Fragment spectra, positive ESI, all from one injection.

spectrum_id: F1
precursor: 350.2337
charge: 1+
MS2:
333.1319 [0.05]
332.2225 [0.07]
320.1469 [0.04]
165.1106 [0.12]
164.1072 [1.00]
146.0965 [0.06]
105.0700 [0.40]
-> Level 4: C20H32NO4+. RT = 3.1 min.
Assigned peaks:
105.0700 C8H9+
146.0965 C10H12N+
164.1072 C10H14NO+ (loss of C10H18O3)
332.2225 C20H30NO3+ (loss of H2O)

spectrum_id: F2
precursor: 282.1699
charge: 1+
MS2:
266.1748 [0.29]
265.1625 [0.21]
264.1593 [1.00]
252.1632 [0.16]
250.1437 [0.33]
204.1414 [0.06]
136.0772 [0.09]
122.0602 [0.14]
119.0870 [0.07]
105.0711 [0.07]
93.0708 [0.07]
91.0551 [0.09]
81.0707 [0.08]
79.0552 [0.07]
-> Composition C15H24NO4+; not identified further. RT = 3.2 min.
Assigned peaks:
79.0552 C6H7+
81.0707 C6H9+
91.0551 C7H7+ (loss of C8H17NO4)
93.0708 C7H9+ (loss of C8H15NO4)
122.0602 C7H8NO+ (loss of C8H16O3)
250.1437 C14H20NO3+ (loss of CH4O)
264.1593 C15H22NO3+ (loss of H2O)

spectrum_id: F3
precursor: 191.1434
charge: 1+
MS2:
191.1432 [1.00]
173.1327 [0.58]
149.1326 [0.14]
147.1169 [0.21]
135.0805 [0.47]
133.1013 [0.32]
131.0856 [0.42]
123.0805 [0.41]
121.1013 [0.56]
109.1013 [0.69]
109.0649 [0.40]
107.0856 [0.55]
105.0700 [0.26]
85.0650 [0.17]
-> Composition C13H19O+; not identified further. RT = 3.2 min.
Assigned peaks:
85.0650 C5H9O+ (loss of C8H10)
105.0700 C8H9+ (loss of C5H10O)
107.0856 C8H11+ (loss of C5H8O)
109.0649 C7H9O+ (loss of C6H10)
109.1013 C8H13+ (loss of C5H6O)
121.1013 C9H13+ (loss of C4H6O)
123.0805 C8H11O+ (loss of C5H8)
131.0856 C10H11+ (loss of C3H8O)
133.1013 C10H13+ (loss of C3H6O)
135.0805 C9H11O+ (loss of C4H8)
147.1169 C11H15+ (loss of C2H4O)
149.1326 C11H17+ (loss of C2H2O)
173.1327 C13H17+ (loss of H2O)
191.1432 C13H19O+ (precursor)

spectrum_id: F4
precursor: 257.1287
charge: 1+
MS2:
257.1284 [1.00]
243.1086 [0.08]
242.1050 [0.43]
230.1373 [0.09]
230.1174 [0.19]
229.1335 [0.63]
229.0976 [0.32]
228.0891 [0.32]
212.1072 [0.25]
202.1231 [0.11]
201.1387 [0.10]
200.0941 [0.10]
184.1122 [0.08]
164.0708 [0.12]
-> Composition C15H17N2O2+; not identified further. RT = 3.2 min.
Assigned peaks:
164.0708 C9H10NO2+ (loss of C6H7N)
184.1122 C13H14N+ (loss of C2H3NO2)
200.0941 C12H12N2O+•
201.1387 C13H17N2+ (loss of C2O2)
202.1231 C13H16NO+ (loss of C2HNO)
212.1072 C14H14NO+ (loss of CH3NO)
228.0891 C13H12N2O2+•
229.0976 C13H13N2O2+ (loss of C2H4)
229.1335 C14H17N2O+ (loss of CO)
230.1174 C14H16NO2+ (loss of HCN)
242.1050 C14H14N2O2+•
257.1284 C15H17N2O2+ (precursor)

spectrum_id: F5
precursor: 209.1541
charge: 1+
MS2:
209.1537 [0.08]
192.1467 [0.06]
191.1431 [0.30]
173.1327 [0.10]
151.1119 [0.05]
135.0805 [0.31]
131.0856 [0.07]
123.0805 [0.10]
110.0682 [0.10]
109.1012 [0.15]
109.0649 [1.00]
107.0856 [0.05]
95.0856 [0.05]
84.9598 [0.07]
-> Ion C13H21O2+, likely [M+H]+ of C13H20O2; structure open. RT = 3.2 min.
Assigned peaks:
95.0856 C7H11+ (loss of C6H10O2)
107.0856 C8H11+ (loss of C5H10O2)
109.0649 C7H9O+ (loss of C6H12O)
109.1012 C8H13+ (loss of C5H8O2)
123.0805 C8H11O+ (loss of C5H10O)
131.0856 C10H11+ (loss of C3H10O2)
135.0805 C9H11O+ (loss of C4H10O)
151.1119 C10H15O+ (loss of C3H6O)
173.1327 C13H17+ (loss of 2 H2O)
191.1431 C13H19O+ (loss of H2O)
209.1537 C13H21O2+ (precursor)

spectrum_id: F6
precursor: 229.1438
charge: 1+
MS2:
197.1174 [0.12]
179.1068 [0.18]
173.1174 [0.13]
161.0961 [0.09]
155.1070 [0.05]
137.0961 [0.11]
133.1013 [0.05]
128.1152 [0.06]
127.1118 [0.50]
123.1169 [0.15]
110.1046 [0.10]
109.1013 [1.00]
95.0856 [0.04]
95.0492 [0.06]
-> Ion C12H21O4+, likely [M+H]+ of C12H20O4; structure open. RT = 3.3 min.
Assigned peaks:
95.0492 C6H7O+ (loss of C6H14O3)
95.0856 C7H11+ (loss of C5H10O4)
109.1013 C8H13+ (loss of C4H8O4)
123.1169 C9H15+ (loss of C3H6O4)
127.1118 C8H15O+ (loss of C4H6O3)
133.1013 C10H13+ (loss of C2H8O4)
137.0961 C9H13O+ (loss of C3H8O3)
155.1070 C9H15O2+ (loss of C3H6O2)
161.0961 C11H13O+ (loss of CH8O3)
173.1174 C9H17O3+ (loss of C3H4O)
179.1068 C11H15O2+ (loss of CH6O2)
197.1174 C11H17O3+ (loss of CH4O)

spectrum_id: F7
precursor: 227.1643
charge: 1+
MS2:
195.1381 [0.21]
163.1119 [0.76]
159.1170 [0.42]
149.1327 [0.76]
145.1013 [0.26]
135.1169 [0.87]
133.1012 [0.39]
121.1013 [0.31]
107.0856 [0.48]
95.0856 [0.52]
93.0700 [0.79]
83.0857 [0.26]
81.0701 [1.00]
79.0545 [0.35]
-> Composition C13H23O3+; not identified further. RT = 3.4 min.
Assigned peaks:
79.0545 C6H7+ (loss of C7H16O3)
81.0701 C6H9+ (loss of C7H14O3)
83.0857 C6H11+ (loss of C7H12O3)
93.0700 C7H9+ (loss of C6H14O3)
95.0856 C7H11+ (loss of C6H12O3)
107.0856 C8H11+ (loss of C5H12O3)
121.1013 C9H13+ (loss of C4H10O3)
133.1012 C10H13+ (loss of C3H10O3)
135.1169 C10H15+ (loss of C3H8O3)
145.1013 C11H13+ (loss of C2H10O3)
149.1327 C11H17+ (loss of C2H6O3)
159.1170 C12H15+ (loss of CH8O3)
163.1119 C11H15O+ (loss of C2H8O2)
195.1381 C12H19O2+ (loss of CH4O)

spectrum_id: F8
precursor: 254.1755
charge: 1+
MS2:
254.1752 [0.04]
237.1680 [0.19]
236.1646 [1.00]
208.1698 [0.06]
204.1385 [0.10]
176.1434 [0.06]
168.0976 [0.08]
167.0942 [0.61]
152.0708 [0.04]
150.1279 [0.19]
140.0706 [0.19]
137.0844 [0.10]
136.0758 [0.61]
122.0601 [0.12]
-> Ion C14H24NO3+, likely [M+H]+ of C14H23NO3; structure open. RT = 3.4 min.
Assigned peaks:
122.0601 C7H8NO+ (loss of C7H16O2)
136.0758 C8H10NO+ (loss of C6H14O2)
140.0706 C7H10NO2+ (loss of C7H14O)
150.1279 C10H16N+ (loss of C4H8O3)
152.0708 C8H10NO2+ (loss of C6H14O)
167.0942 C9H13NO2+•
176.1434 C12H18N+ (loss of C2H6O3)
204.1385 C13H18NO+ (loss of CH6O2)
208.1698 C13H22NO+ (loss of CH2O2)
236.1646 C14H22NO2+ (loss of H2O)
254.1752 C14H24NO3+ (precursor)

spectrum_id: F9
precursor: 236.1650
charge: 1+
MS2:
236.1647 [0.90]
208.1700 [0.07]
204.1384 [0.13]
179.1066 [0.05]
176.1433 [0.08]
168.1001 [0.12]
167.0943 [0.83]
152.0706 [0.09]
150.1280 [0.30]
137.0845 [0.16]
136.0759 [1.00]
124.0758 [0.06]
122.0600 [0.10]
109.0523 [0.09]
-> Composition C14H22NO2+; not identified further. RT = 3.4 min.
Assigned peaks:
122.0600 C7H8NO+ (loss of C7H14O)
124.0758 C7H10NO+ (loss of C7H12O)
136.0759 C8H10NO+ (loss of C6H12O)
137.0845 C8H11NO+•
150.1280 C10H16N+ (loss of C4H6O2)
152.0706 C8H10NO2+ (loss of C6H12)
167.0943 C9H13NO2+•
176.1433 C12H18N+ (loss of C2H4O2)
179.1066 C11H15O2+ (loss of C3H7N)
204.1384 C13H18NO+ (loss of CH4O)
208.1700 C13H22NO+ (loss of CO)
236.1647 C14H22NO2+ (precursor)

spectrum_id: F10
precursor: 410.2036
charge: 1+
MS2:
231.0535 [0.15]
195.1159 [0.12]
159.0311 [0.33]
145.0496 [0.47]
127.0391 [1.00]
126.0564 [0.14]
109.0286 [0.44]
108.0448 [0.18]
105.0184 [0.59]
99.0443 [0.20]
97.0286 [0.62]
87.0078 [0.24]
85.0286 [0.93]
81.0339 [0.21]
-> Composition C17H32NO10+; not identified further. RT = 3.4 min.
Assigned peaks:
81.0339 C5H5O+
85.0286 C4H5O2+
87.0078 C3H3O3+
97.0286 C5H5O2+
99.0443 C5H7O2+
105.0184 C3H5O4+
109.0286 C6H5O2+
127.0391 C6H7O3+
145.0496 C6H9O4+
159.0311 C9H5NO2+•
195.1159 C15H15+

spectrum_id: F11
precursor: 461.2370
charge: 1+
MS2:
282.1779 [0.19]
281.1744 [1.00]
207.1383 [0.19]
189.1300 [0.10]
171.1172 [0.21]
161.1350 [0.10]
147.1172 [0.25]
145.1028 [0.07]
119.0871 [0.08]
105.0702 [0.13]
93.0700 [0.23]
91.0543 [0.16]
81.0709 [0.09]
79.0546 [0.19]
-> Ion C22H37O10+, likely [M+H]+ of C22H36O10; structure open. RT = 3.5 min.
Assigned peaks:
79.0546 C6H7+
81.0709 C6H9+
91.0543 C7H7+
93.0700 C7H9+
105.0702 C8H9+
147.1172 C11H15+
171.1172 C13H15+
207.1383 C13H19O2+
281.1744 C16H25O4+ (loss of C6H12O6)

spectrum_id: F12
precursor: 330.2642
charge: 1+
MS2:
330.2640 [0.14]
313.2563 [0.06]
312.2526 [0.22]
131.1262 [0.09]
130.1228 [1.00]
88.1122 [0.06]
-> Composition C18H36NO4+; not identified further. RT = 3.5 min.
Assigned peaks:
88.1122 C5H14N+
130.1228 C7H16NO+
312.2526 C18H34NO3+ (loss of H2O)
330.2640 C18H36NO4+ (precursor)

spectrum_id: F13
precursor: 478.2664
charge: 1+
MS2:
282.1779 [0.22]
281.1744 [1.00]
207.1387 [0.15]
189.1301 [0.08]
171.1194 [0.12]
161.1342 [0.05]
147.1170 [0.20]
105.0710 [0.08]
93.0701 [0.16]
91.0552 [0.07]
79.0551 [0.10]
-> Ion C22H40NO10+, likely [M+NH4]+ of C22H36O10; structure open. RT = 3.5 min.
Assigned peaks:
79.0551 C6H7+
91.0552 C7H7+
93.0701 C7H9+
147.1170 C11H15+
207.1387 C13H19O2+
281.1744 C16H25O4+ (loss of C6H15NO6)

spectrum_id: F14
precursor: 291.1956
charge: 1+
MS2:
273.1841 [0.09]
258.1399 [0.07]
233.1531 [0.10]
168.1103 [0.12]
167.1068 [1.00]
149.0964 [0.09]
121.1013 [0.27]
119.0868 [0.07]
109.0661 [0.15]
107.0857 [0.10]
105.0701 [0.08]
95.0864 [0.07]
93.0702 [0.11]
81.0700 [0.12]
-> Composition C18H27O3+; not identified further. RT = 3.5 min.
Assigned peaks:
81.0700 C6H9+
93.0702 C7H9+ (loss of C11H18O3)
95.0864 C7H11+ (loss of C11H16O3)
105.0701 C8H9+ (loss of C10H18O3)
107.0857 C8H11+ (loss of C10H16O3)
121.1013 C9H13+ (loss of C9H14O3)
149.0964 C10H13O+ (loss of C8H14O2)
167.1068 C10H15O2+ (loss of C8H12O)
233.1531 C15H21O2+ (loss of C3H6O)
273.1841 C18H25O2+ (loss of H2O)

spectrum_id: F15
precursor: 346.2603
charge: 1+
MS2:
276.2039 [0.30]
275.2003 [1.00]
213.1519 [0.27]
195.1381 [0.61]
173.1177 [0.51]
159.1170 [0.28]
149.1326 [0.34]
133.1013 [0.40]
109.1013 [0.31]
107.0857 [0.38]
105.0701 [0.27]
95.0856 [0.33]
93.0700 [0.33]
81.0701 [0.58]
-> Composition C18H36NO5+; not identified further. RT = 3.5 min.
Assigned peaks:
81.0701 C6H9+
93.0700 C7H9+
95.0856 C7H11+
105.0701 C8H9+
107.0857 C8H11+
109.1013 C8H13+
133.1013 C10H13+
149.1326 C11H17+ (loss of C7H19NO5)
159.1170 C12H15+ (loss of C6H21NO5)
173.1177 C9H17O3+ (loss of C9H19NO2)
213.1519 C15H19N+•
275.2003 C18H27O2+ (loss of H9NO3)

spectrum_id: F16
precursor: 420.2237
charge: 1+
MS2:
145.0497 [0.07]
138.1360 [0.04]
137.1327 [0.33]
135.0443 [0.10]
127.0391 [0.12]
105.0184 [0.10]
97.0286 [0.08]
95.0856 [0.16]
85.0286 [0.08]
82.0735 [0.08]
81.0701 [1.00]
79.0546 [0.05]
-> Ion C19H34NO9+, likely [M+NH4]+ of C19H30O9; structure open. RT = 3.6 min.
Assigned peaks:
79.0546 C6H7+
81.0701 C6H9+
85.0286 C4H5O2+
95.0856 C7H11+
97.0286 C5H5O2+
105.0184 C3H5O4+
127.0391 C6H7O3+
135.0443 C8H7O2+
137.1327 C10H17+
145.0497 C6H9O4+
Possible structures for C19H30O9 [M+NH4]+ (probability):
C=CC(C)(CCC=C(C)C)OC1OC(COC(=O)CC(=O)O)C(O)C(O)C1O (44%)
CC(C)=CCCC(C)=CCOC1OC(COC(=O)CC(=O)O)C(O)C(O)C1O (33%)
something else (23%)

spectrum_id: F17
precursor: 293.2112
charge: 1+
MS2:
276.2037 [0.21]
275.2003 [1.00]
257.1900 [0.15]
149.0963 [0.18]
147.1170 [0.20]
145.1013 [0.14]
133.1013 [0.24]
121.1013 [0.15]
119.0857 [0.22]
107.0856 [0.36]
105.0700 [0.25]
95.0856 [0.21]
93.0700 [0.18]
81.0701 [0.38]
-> Composition C18H29O3+; not identified further. RT = 3.6 min.
Assigned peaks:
81.0701 C6H9+
93.0700 C7H9+
95.0856 C7H11+ (loss of C11H18O3)
105.0700 C8H9+ (loss of C10H20O3)
107.0856 C8H11+ (loss of C10H18O3)
119.0857 C9H11+ (loss of C9H18O3)
121.1013 C9H13+ (loss of C9H16O3)
133.1013 C10H13+ (loss of C8H16O3)
145.1013 C11H13+ (loss of C7H16O3)
147.1170 C11H15+ (loss of C7H14O3)
149.0963 C10H13O+ (loss of C8H16O2)
257.1900 C18H25O+ (loss of 2 H2O)
275.2003 C18H27O2+ (loss of H2O)

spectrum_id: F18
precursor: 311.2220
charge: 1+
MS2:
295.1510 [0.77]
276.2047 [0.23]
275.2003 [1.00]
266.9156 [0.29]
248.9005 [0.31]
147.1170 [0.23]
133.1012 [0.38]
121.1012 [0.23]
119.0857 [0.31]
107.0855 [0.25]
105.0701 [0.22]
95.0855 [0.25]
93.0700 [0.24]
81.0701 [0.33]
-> Composition C18H31O4+; not identified further. RT = 3.6 min.
Assigned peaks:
81.0701 C6H9+
93.0700 C7H9+
95.0855 C7H11+
105.0701 C8H9+
107.0855 C8H11+
119.0857 C9H11+ (loss of C9H20O4)
121.1012 C9H13+ (loss of C9H18O4)
133.1012 C10H13+ (loss of C8H18O4)
147.1170 C11H15+ (loss of C7H16O4)
275.2003 C18H27O2+ (loss of 2 H2O)

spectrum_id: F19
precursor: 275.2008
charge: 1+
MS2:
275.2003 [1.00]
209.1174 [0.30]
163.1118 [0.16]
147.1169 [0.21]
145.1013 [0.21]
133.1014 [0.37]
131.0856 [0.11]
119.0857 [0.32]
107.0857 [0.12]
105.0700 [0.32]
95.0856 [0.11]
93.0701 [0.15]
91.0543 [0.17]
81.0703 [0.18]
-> Composition C18H27O2+; not identified further. Likely class: Fatty Acyls. May be an in-source fragment of F15. RT = 3.6 min.
Assigned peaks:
81.0703 C6H9+ (loss of C12H18O2)
91.0543 C7H7+ (loss of C11H20O2)
93.0701 C7H9+ (loss of C11H18O2)
95.0856 C7H11+ (loss of C11H16O2)
105.0700 C8H9+ (loss of C10H18O2)
107.0857 C8H11+ (loss of C10H16O2)
119.0857 C9H11+ (loss of C9H16O2)
131.0856 C10H11+ (loss of C8H16O2)
133.1014 C10H13+ (loss of C8H14O2)
145.1013 C11H13+ (loss of C7H14O2)
147.1169 C11H15+ (loss of C7H12O2)
163.1118 C11H15O+ (loss of C7H12O)
275.2003 C18H27O2+ (precursor)

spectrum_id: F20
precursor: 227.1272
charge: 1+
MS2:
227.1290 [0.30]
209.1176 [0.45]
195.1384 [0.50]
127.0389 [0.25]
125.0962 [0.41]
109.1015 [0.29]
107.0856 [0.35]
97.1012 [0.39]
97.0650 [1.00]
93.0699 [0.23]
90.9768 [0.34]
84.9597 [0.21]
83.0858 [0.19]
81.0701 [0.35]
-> Ion formula probably C12H19O4+. RT = 3.6 min.
Assigned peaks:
81.0701 C6H9+ (loss of C6H10O4)
83.0858 C6H11+ (loss of C6H8O4)
93.0699 C7H9+ (loss of C5H10O4)
97.0650 C6H9O+ (loss of C6H10O3)
97.1012 C7H13+ (loss of C5H6O4)
107.0856 C8H11+ (loss of C4H8O4)
109.1015 C8H13+ (loss of C4H6O4)
125.0962 C8H13O+ (loss of C4H6O3)
127.0389 C6H7O3+ (loss of C6H12O)
209.1176 C12H17O3+ (loss of H2O)
227.1290 C12H19O4+ (precursor)

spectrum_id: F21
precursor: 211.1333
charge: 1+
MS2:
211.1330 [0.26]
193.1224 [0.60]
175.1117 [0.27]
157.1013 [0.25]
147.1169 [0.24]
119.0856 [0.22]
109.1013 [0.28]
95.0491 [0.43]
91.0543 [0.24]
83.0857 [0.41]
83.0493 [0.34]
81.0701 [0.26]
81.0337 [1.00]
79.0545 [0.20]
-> Composition C12H19O3+; not identified further. RT = 3.6 min.
Assigned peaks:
79.0545 C6H7+ (loss of C6H12O3)
81.0337 C5H5O+ (loss of C7H14O2)
81.0701 C6H9+ (loss of C6H10O3)
83.0493 C5H7O+ (loss of C7H12O2)
83.0857 C6H11+ (loss of C6H8O3)
91.0543 C7H7+ (loss of C5H12O3)
95.0491 C6H7O+ (loss of C6H12O2)
109.1013 C8H13+ (loss of C4H6O3)
119.0856 C9H11+ (loss of C3H8O3)
147.1169 C11H15+ (loss of CH2O2 + H2O)
157.1013 C12H13+ (loss of 3 H2O)
175.1117 C12H15O+ (loss of 2 H2O)
193.1224 C12H17O2+ (loss of H2O)
211.1330 C12H19O3+ (precursor)

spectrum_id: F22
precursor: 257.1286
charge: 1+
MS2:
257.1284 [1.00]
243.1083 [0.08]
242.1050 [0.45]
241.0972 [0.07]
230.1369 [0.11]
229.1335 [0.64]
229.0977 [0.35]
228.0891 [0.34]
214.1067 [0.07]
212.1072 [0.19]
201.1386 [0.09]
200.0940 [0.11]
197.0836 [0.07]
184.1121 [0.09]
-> Composition C15H17N2O2+; not identified further. RT = 3.6 min.
Assigned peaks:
184.1121 C13H14N+ (loss of C2H3NO2)
197.0836 C13H11NO+•
200.0940 C12H12N2O+•
201.1386 C13H17N2+ (loss of C2O2)
212.1072 C14H14NO+ (loss of CH3NO)
228.0891 C13H12N2O2+•
229.0977 C13H13N2O2+ (loss of C2H4)
229.1335 C14H17N2O+ (loss of CO)
241.0972 C14H13N2O2+ (loss of CH4)
242.1050 C14H14N2O2+•
257.1284 C15H17N2O2+ (precursor)

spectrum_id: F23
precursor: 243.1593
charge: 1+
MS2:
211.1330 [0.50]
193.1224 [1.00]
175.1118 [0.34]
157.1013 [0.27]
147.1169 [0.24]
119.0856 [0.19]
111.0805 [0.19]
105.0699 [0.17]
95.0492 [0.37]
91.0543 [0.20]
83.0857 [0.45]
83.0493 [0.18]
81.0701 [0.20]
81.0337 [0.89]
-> Ion C13H23O4+, likely [M+H]+ of C13H22O4; structure open. RT = 3.6 min.
Assigned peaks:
81.0337 C5H5O+ (loss of C8H18O3)
81.0701 C6H9+ (loss of C7H14O4)
83.0493 C5H7O+ (loss of C8H16O3)
83.0857 C6H11+ (loss of C7H12O4)
91.0543 C7H7+ (loss of C6H16O4)
95.0492 C6H7O+ (loss of C7H16O3)
105.0699 C8H9+ (loss of C5H14O4)
111.0805 C7H11O+ (loss of C6H12O3)
119.0856 C9H11+ (loss of C4H12O4)
147.1169 C11H15+ (loss of C2H8O4)
157.1013 C12H13+ (loss of CH10O4)
175.1118 C12H15O+ (loss of CH8O3)
193.1224 C12H17O2+ (loss of CH6O2)
211.1330 C12H19O3+ (loss of CH4O)

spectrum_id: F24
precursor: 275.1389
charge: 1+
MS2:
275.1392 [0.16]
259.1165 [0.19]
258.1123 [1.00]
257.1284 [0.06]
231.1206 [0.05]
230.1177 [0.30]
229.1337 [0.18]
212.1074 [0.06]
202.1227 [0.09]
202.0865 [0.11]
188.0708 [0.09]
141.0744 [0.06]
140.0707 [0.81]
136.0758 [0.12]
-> Composition C15H19N2O3+; not identified further. RT = 3.6 min.
Assigned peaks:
136.0758 C8H10NO+ (loss of C7H9NO2)
140.0707 C7H10NO2+ (loss of C8H9NO)
188.0708 C11H10NO2+ (loss of C4H9NO)
202.0865 C12H12NO2+ (loss of C3H7NO)
202.1227 C13H16NO+ (loss of C2H3NO2)
212.1074 C14H14NO+ (loss of CH5NO2)
229.1337 C14H17N2O+ (loss of CH2O2)
230.1177 C14H16NO2+ (loss of CH3NO)
257.1284 C15H17N2O2+ (loss of H2O)
258.1123 C15H16NO3+ (loss of NH3)
275.1392 C15H19N2O3+ (precursor)

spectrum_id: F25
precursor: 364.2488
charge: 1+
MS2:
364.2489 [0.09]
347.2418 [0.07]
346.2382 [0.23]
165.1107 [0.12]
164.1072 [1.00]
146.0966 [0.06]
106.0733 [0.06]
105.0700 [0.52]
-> Ion formula probably C21H34NO4+. RT = 3.7 min.
Assigned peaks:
105.0700 C8H9+
146.0966 C10H12N+
164.1072 C10H14NO+
346.2382 C21H32NO3+ (loss of H2O)
364.2489 C21H34NO4+ (precursor)

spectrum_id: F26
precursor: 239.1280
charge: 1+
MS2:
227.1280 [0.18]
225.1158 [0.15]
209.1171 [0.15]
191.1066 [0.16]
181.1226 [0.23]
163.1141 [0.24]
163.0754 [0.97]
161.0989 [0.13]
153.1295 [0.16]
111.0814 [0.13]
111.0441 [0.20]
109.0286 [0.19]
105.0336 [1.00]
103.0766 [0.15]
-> Composition C13H19O4+; not identified further. Likely class: Benzene and substituted derivatives. RT = 3.7 min.
Assigned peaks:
105.0336 C7H5O+ (loss of C6H14O3)
109.0286 C6H5O2+ (loss of C7H14O2)
111.0441 C6H7O2+ (loss of C7H12O2)
111.0814 C7H11O+ (loss of C6H8O3)
163.0754 C10H11O2+ (loss of C3H8O2)
181.1226 C11H17O2+ (loss of C2H2O2)
191.1066 C12H15O2+ (loss of CH4O2)
209.1171 C12H17O3+ (loss of CH2O)
Possible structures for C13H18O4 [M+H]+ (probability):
1-(2-hydroxypropoxy)propan-2-yl benzoate, CC(O)COCC(C)OC(=O)c1ccccc1 (9%)
(1,4-dihydroxy-2,3-dimethylbutyl) benzoate, CC(CO)C(C)C(O)OC(=O)c1ccccc1 (3%)
something else (88%)

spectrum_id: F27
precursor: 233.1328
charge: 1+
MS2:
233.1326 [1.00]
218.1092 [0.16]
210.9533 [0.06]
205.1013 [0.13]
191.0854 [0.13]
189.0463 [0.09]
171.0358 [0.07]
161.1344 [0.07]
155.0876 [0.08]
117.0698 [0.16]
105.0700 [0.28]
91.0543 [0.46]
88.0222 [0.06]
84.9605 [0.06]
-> Composition C18H17+; not identified further. RT = 3.8 min.
Assigned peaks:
91.0543 C7H7+ (loss of C11H10)
105.0700 C8H9+ (loss of C10H8)
117.0698 C9H9+ (loss of C9H8)
191.0854 C15H11+ (loss of C3H6)
205.1013 C16H13+ (loss of C2H4)
218.1092 C17H14+•
233.1326 C18H17+ (precursor)
Possible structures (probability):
C=CC=C1c2ccccc2CCc2ccccc21 as [M+H]+ (11%)
OCCC=C1c2ccccc2CCc2ccccc21 as [M+H-H2O]+ (3%)
something else (86%)

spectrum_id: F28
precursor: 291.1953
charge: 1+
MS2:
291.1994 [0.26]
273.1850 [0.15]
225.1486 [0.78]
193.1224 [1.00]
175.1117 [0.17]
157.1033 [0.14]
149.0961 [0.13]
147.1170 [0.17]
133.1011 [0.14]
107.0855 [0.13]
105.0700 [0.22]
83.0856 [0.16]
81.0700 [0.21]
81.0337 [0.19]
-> Composition C18H27O3+; not identified further. RT = 3.8 min.
Assigned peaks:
81.0337 C5H5O+
81.0700 C6H9+
83.0856 C6H11+
105.0700 C8H9+ (loss of C10H18O3)
107.0855 C8H11+ (loss of C10H16O3)
133.1011 C10H13+ (loss of C8H14O3)
147.1170 C11H15+ (loss of C7H12O3)
149.0961 C10H13O+ (loss of C8H14O2)
175.1117 C12H15O+ (loss of C6H12O2)
193.1224 C12H17O2+ (loss of C6H10O)
225.1486 C13H21O3+ (loss of C5H6)
273.1850 C18H25O2+ (loss of H2O)

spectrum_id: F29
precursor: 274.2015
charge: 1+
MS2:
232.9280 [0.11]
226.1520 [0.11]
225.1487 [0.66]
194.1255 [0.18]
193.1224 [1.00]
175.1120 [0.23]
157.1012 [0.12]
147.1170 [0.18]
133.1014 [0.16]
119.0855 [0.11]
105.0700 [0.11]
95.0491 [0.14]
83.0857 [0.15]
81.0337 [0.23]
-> Ion C14H28NO4+, likely [M+NH4]+ of C14H24O4; structure open. RT = 3.8 min.
Assigned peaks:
81.0337 C5H5O+ (loss of C9H23NO3)
83.0857 C6H11+ (loss of C8H17NO4)
95.0491 C6H7O+ (loss of C8H21NO3)
105.0700 C8H9+ (loss of C6H19NO4)
119.0855 C9H11+ (loss of C5H17NO4)
133.1014 C10H13+ (loss of C4H15NO4)
147.1170 C11H15+ (loss of C3H13NO4)
157.1012 C12H13+ (loss of C2H15NO4)
175.1120 C12H15O+ (loss of C2H13NO3)
193.1224 C12H17O2+ (loss of C2H11NO2)
225.1487 C13H21O3+ (loss of CH7NO)
Possible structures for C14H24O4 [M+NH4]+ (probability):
methyl 7-(2-methoxy-5-oxocyclopentyl)heptanoate, COC(=O)CCCCCCC1C(=O)CCC1OC (21%)
dimethyl (E)-dodec-2-enedioate, COC(=O)C=CCCCCCCCCC(=O)OC (9%)
something else (70%)

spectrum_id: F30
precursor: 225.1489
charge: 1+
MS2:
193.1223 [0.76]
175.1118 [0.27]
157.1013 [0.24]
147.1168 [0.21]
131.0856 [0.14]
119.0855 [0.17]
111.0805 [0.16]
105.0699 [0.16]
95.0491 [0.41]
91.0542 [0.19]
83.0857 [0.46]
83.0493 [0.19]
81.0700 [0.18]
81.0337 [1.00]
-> Ion C13H21O3+, likely [M+H]+ of C13H20O3; structure open. RT = 3.9 min.
Assigned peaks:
81.0337 C5H5O+ (loss of C8H16O2)
81.0700 C6H9+ (loss of C7H12O3)
83.0493 C5H7O+ (loss of C8H14O2)
83.0857 C6H11+ (loss of C7H10O3)
91.0542 C7H7+ (loss of C6H14O3)
95.0491 C6H7O+ (loss of C7H14O2)
105.0699 C8H9+ (loss of C5H12O3)
111.0805 C7H11O+ (loss of C6H10O2)
119.0855 C9H11+ (loss of C4H10O3)
131.0856 C10H11+ (loss of C3H10O3)
147.1168 C11H15+ (loss of C2H6O3)
157.1013 C12H13+ (loss of CH8O3)
175.1118 C12H15O+ (loss of CH6O2)
193.1223 C12H17O2+ (loss of CH4O)
Possible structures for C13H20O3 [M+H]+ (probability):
methyl 8-(furan-2-yl)octanoate, COC(=O)CCCCCCCc1ccco1 (35%)
something else (65%)

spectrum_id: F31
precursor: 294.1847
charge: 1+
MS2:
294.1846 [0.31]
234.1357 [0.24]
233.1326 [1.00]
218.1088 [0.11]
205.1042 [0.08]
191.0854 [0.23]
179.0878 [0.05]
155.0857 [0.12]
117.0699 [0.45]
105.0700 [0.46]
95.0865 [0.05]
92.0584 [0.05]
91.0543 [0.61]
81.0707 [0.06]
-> Composition C20H24NO+; not identified further. Likely class: Dibenzocycloheptenes. RT = 3.9 min.
Assigned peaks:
81.0707 C6H9+
91.0543 C7H7+
95.0865 C7H11+ (loss of C13H13NO)
105.0700 C8H9+ (loss of C12H15NO)
117.0699 C9H9+ (loss of C11H15NO)
155.0857 C12H11+ (loss of C8H13NO)
191.0854 C15H11+ (loss of C5H13NO)
218.1088 C17H14+•
233.1326 C18H17+ (loss of C2H7NO)
294.1846 C20H24NO+ (precursor)

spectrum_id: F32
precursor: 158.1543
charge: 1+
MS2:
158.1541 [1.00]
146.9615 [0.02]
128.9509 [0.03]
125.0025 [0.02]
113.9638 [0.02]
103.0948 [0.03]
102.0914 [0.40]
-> Ion C9H20NO+, likely [M+H]+ of C9H19NO; structure open. RT = 4.0 min.
Assigned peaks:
102.0914 C5H12NO+ (loss of C4H8)
158.1541 C9H20NO+ (precursor)

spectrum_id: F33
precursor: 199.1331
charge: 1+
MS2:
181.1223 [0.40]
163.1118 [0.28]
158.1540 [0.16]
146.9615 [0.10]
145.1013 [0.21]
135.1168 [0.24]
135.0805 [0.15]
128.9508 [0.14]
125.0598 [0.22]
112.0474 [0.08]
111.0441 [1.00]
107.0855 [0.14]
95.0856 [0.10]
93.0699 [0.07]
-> Composition C11H19O3+; not identified further. RT = 4.0 min.
Assigned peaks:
93.0699 C7H9+ (loss of C4H10O3)
95.0856 C7H11+ (loss of C4H8O3)
107.0855 C8H11+ (loss of C3H8O3)
111.0441 C6H7O2+ (loss of C5H12O)
125.0598 C7H9O2+ (loss of C4H10O)
135.0805 C9H11O+ (loss of C2H8O2)
135.1168 C10H15+ (loss of CH2O2 + H2O)
145.1013 C11H13+ (loss of 3 H2O)
163.1118 C11H15O+ (loss of 2 H2O)
181.1223 C11H17O2+ (loss of H2O)

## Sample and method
Sample origin: Zea mays with Bacillus subtilis
MS platform: Q-Exactive
Preparation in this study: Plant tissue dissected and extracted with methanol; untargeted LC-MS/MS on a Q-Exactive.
Treatment: Bacillus subtilis inoculation
Material: corn plant tissue
Extract: methanol
Title: Corn-Bacillus Interaction V
Tags: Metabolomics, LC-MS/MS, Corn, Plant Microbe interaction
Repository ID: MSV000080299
